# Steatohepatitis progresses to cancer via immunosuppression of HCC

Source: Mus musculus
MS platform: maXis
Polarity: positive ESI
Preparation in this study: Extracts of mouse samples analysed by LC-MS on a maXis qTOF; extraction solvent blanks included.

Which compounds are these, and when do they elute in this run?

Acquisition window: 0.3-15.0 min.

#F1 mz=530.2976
86.0939 3
120.0789 11
127.0853 20 C6H11N2O+
155.0810 28 C7H11N2O2+
183.1488 3
229.1545 93 C11H21N2O3+
230.1570 11
274.1541 4
284.1399 3
302.1499 8
331.1742 3
376.2216 7 C20H30N3O4+ loss of C7H10N2O2
436.2313 4
530.2977 100 precursor
Assignment: Ion C27H40N5O6+, likely [M+H]+ of C27H39N5O6; structure open. Class: Polypeptides. Elutes at 213 s.
Structure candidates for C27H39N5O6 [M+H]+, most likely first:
CCC(C)C(NC(=O)C1CCCN1C(=O)C(Cc1ccccc1)NC(=O)C1CCCN1C(=O)CN)C(=O)O, p=0.49
CC(C)CC(NC(=O)C1CCCN1C(=O)C(Cc1ccccc1)NC(=O)C1CCCN1C(=O)CN)C(=O)O, p=0.21
something else, p=0.30

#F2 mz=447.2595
84.0804 11 C5H10N+
86.0938 80
110.0696 10
116.0687 51
120.0791 85
159.0910 21 C10H11N2+
191.1180 37 C11H15N2O+
219.1128 71 C12H15N2O2+
229.1550 52
230.1574 12
263.1395 18
332.1964 100 C18H26N3O3+ loss of C5H9NO2
333.1989 18
447.2581 65 precursor
Assignment: Ion C23H35N4O5+, likely [M+H]+ of C23H34N4O5; structure open. Class: Polypeptides. Elutes at 202 s.

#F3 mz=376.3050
135.1171 12 C10H15+
149.1314 12 C11H17+
155.1067 37 C9H15O2+
173.1152 23
195.1392 22
201.1475 100 C11H21O3+ loss of C9H21NO2
217.1434 25 C11H21O4+ loss of C9H21NO
241.1811 32
277.2176 20
295.2302 14
323.2555 58 C20H35O3+ loss of 2 H2O + NH3
324.2618 23
357.2797 61
358.2830 19
Assignment: Ion C20H42NO5+, likely [M+NH4]+ of C20H38O5; structure open. Elutes at 384 s.

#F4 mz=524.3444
86.0937 11
116.0700 11 C5H10NO2+
120.0798 7 C8H10N+
169.1327 66 C9H17N2O+
185.1642 22 C10H21N2O+
197.1276 82 C10H17N2O2+
213.1596 20 C11H21N2O2+
310.2144 21
311.2163 6
312.1920 95
313.1939 13
409.2786 58 C21H37N4O4+ loss of C5H9NO2
522.2850 8
524.3434 100 precursor
Assignment: Ion C26H46N5O6+, likely [M+H]+ of C26H45N5O6; structure open. Class: Polypeptides. Elutes at 188 s.
Structure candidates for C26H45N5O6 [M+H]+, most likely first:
CC(C)CC(NC(=O)C(N)C(C)C)C(=O)N1CCCC1C(=O)NC(C(=O)N1CCCC1C(=O)O)C(C)C, p=0.11
CCC(C)C(NC(=O)C(N)C(C)C)C(=O)N1CCCC1C(=O)NC(C(=O)N1CCCC1C(=O)O)C(C)C (in silico), p=0.03
something else, p=0.86

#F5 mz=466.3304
142.0251 5
155.0088 6
173.0224 6
292.2999 41 C20H38N+ loss of C10H6O3
293.3058 9
310.3110 13
313.2738 8 C19H37O3+ loss of C11H7N
327.2899 24 C23H37N+•
423.2900 21
446.3054 5
448.3196 16 C30H42NO2+ loss of H2O
450.2971 5 C29H40NO3+ loss of CH4
464.3143 96
466.3307 100 precursor
Assignment: Level 4: C30H43NO3 | [M+H]+. Elutes at 479 s.

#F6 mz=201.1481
83.0786 8
109.1010 55 C8H13+ loss of C3H8O3
144.0004 6
155.0706 8
155.1062 42 C9H15O2+ loss of C2H6O
158.9675 9
159.9086 4
173.1160 100 C9H17O3+ loss of C2H4
174.1189 11
201.1476 16 precursor
Assignment: Ion C11H21O3+, likely [M+H]+ of C11H20O3; structure open. Elutes at 385 s.

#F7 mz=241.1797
81.0680 21
95.0833 13
131.0838 11
135.1153 11 C10H15+ loss of C4H10O3
149.1309 31 C11H17+ loss of C3H8O3
159.1166 19 C12H15+ loss of C2H10O3
160.1185 11
191.0998 9
194.1163 10
195.1379 100 C12H19O2+ loss of C2H6O
208.1194 14
213.1487 19 C12H21O3+ loss of C2H4
223.1647 15
241.1827 12
Assignment: Ion formula C14H25O3+; adduct and structure open. Elutes at 386 s.

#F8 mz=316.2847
163.1115 6 C11H15O+ loss of C7H23NO2
171.0683 6
179.1784 6
211.1093 6
250.2504 25
260.2384 9
262.2494 9
263.2270 6
280.2610 100 C18H34NO+ loss of 2 H2O
281.2688 22
298.2747 23
305.1672 9
314.3448 9
316.2815 24 precursor
Assignment: Ion formula C18H38NO3+; adduct and structure open. Elutes at 361 s.
Structure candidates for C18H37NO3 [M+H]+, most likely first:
Prosopine, CC(O)CCCCCCCCCCC1CCC(O)C(CO)N1, p=0.14
something else, p=0.86
